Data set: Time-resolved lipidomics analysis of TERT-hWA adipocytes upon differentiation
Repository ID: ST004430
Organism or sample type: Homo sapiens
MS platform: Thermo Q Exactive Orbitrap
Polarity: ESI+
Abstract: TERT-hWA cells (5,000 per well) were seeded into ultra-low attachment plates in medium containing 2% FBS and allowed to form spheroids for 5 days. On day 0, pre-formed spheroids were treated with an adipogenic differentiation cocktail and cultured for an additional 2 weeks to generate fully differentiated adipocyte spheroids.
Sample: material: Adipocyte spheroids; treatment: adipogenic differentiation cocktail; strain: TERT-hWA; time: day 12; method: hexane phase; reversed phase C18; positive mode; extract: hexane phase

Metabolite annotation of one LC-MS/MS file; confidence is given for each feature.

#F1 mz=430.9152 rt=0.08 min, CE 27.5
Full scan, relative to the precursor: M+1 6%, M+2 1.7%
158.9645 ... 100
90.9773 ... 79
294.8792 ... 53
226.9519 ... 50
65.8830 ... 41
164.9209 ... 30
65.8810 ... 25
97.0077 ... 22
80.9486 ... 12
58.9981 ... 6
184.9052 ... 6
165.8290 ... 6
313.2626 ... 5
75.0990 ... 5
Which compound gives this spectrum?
Unknown.

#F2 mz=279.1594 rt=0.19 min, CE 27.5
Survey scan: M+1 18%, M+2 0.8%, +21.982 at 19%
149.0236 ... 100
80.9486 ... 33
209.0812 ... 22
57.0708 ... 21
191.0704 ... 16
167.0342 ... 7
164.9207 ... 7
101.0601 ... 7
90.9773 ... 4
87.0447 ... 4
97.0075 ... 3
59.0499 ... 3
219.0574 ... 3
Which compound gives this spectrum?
Ion C16H23O4+, likely [M+H]+ of C16H22O4; structure open.
Possible structures for C16H22O4 [M+H]+ (probability): 2-O-pentan-2-yl 1-O-propyl benzene-1,2-dicarboxylate, CCCOC(=O)c1ccccc1C(=O)OC(C)CCC (5%) | Dibutyl phthalate, CCCCOC(=O)c1ccccc1C(=O)OCCCC (4%) | Diisobutyl phthalate, CC(C)COC(=O)c1ccccc1C(=O)OCC(C)C (3%) | none of these (88%)
Peak assignments: m/z 57.0708 C4H9+ | m/z 101.0601 C5H9O2+ | m/z 149.0236 C8H5O3+ | m/z 167.0342 C8H7O4+ | m/z 191.0704 C11H11O3+ (C5H12O lost) | m/z 209.0812 C11H13O4+ (C5H10 lost)

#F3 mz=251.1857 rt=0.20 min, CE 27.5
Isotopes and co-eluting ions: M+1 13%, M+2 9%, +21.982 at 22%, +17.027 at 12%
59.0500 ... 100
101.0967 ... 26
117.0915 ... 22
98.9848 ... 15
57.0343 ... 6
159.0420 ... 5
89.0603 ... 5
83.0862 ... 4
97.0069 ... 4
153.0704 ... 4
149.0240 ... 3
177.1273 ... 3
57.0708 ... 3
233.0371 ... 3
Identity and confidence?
Ion C12H27O5+, likely [M+H]+ of C12H26O5; structure open.
Possible structures for C12H26O5 [M+H]+ (probability): Tetrapropylene glycol, CC(O)COC(C)COC(C)COC(C)CO (31%) | 1-[2-[2-(2-hydroxypropoxy)propoxy]propoxy]propan-2-ol, CC(O)COCC(C)OCC(C)OCC(C)O (6%) | 3-[3-[3-(3-hydroxypropoxy)propoxy]propoxy]propan-1-ol, OCCCOCCCOCCCOCCCO (5%) | CC(O)COC(C)COCC(C)OCC(C)O (3%) | none of these (55%)
Peak assignments: m/z 57.0343 C3H5O+ | m/z 59.0500 C3H7O+ | m/z 83.0862 C6H11+ | m/z 89.0603 C4H9O2+ | m/z 101.0967 C6H13O+ | m/z 117.0915 C6H13O2+

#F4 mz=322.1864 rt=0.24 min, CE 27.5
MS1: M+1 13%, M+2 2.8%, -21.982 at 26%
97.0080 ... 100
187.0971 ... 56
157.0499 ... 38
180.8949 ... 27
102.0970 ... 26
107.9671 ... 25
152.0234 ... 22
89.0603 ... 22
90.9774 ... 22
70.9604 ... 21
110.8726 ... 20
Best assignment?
Unassigned.

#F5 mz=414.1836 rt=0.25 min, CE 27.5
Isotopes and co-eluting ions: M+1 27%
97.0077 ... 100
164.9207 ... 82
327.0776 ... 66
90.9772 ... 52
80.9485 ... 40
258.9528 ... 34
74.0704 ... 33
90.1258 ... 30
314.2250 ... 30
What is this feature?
Not annotated.

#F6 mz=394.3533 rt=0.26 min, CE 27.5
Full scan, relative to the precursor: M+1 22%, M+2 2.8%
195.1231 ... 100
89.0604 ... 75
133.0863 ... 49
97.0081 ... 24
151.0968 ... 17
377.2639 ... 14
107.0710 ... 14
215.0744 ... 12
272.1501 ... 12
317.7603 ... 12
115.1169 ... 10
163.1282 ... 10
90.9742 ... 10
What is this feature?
Ion C21H48NO5+, likely [M+NH4]+ of C21H44O5; structure open.
Possible structures for C21H44O5 [M+NH4]+ (probability): 2-[2-[2-(2-tridecoxyethoxy)ethoxy]ethoxy]ethanol, CCCCCCCCCCCCCOCCOCCOCCOCCO (13%) | 2-[2-[2-(2-tridecan-7-yloxyethoxy)ethoxy]ethoxy]ethanol, CCCCCCC(CCCCCC)OCCOCCOCCOCCO (6%) | CCCCCCCCCCCC(C)OCCOCCOCCOCCO (in silico) (4%) | none of these (77%)
Peak assignments: m/z 107.0710 C4H11O3+ | m/z 151.0968 C6H15O4+ | m/z 195.1231 C8H19O5+

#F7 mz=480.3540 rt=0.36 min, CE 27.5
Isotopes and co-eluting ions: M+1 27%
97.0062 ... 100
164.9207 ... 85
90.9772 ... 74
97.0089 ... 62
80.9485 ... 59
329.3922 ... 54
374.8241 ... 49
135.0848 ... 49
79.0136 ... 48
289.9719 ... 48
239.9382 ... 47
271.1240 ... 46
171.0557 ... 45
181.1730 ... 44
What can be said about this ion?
No confident match or formula.

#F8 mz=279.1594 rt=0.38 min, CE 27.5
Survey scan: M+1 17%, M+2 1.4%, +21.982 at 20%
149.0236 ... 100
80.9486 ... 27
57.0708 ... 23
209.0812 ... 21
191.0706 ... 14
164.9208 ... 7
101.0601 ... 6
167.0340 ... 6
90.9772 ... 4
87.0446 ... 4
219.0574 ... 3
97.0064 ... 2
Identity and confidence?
Ion C16H23O4+, likely [M+H]+ of C16H22O4; structure open.
Possible structures for C16H22O4 [M+H]+ (probability): 2-O-pentan-2-yl 1-O-propyl benzene-1,2-dicarboxylate, CCCOC(=O)c1ccccc1C(=O)OC(C)CCC (6%) | Dibutyl phthalate, CCCCOC(=O)c1ccccc1C(=O)OCCCC (4%) | Diisobutyl phthalate, CC(C)COC(=O)c1ccccc1C(=O)OCC(C)C (3%) | none of these (87%)
Peak assignments: m/z 57.0708 C4H9+ | m/z 101.0601 C5H9O2+ | m/z 149.0236 C8H5O3+ | m/z 167.0340 C8H7O4+ | m/z 191.0706 C11H11O3+ (C5H12O lost) | m/z 209.0812 C11H13O4+ (C5H10 lost)

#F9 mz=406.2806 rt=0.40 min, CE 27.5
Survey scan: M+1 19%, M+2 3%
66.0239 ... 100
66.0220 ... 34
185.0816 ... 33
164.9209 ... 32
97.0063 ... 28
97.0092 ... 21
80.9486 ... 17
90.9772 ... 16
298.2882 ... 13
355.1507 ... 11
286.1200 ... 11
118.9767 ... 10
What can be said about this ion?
Not annotated.

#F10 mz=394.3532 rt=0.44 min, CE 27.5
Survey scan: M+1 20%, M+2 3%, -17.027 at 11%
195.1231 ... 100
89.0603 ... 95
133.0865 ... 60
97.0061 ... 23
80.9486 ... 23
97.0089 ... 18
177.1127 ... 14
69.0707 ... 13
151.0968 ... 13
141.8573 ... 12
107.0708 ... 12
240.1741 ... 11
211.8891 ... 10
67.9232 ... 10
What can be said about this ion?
Ion C21H48NO5+, likely [M+NH4]+ of C21H44O5; structure open.
Possible structures for C21H44O5 [M+NH4]+ (probability): 2-[2-[2-(2-tridecoxyethoxy)ethoxy]ethoxy]ethanol, CCCCCCCCCCCCCOCCOCCOCCOCCO (13%) | 2-[2-[2-(2-tridecan-7-yloxyethoxy)ethoxy]ethoxy]ethanol, CCCCCCC(CCCCCC)OCCOCCOCCOCCO (6%) | CCCCCCCCCCCC(C)OCCOCCOCCOCCO (in silico) (4%) | none of these (77%)
Peak assignments: m/z 69.0707 C5H9+ | m/z 107.0708 C4H11O3+ | m/z 151.0968 C6H15O4+ | m/z 195.1231 C8H19O5+

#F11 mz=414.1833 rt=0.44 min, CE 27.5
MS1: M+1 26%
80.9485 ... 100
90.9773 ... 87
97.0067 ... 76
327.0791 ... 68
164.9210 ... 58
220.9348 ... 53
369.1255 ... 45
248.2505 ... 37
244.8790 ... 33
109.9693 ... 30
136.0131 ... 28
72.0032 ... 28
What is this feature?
Unknown.

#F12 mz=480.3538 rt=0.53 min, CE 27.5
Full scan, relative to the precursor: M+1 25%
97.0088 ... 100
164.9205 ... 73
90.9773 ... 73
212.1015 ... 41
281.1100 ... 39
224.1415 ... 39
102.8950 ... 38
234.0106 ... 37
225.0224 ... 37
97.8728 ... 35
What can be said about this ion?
No annotation.
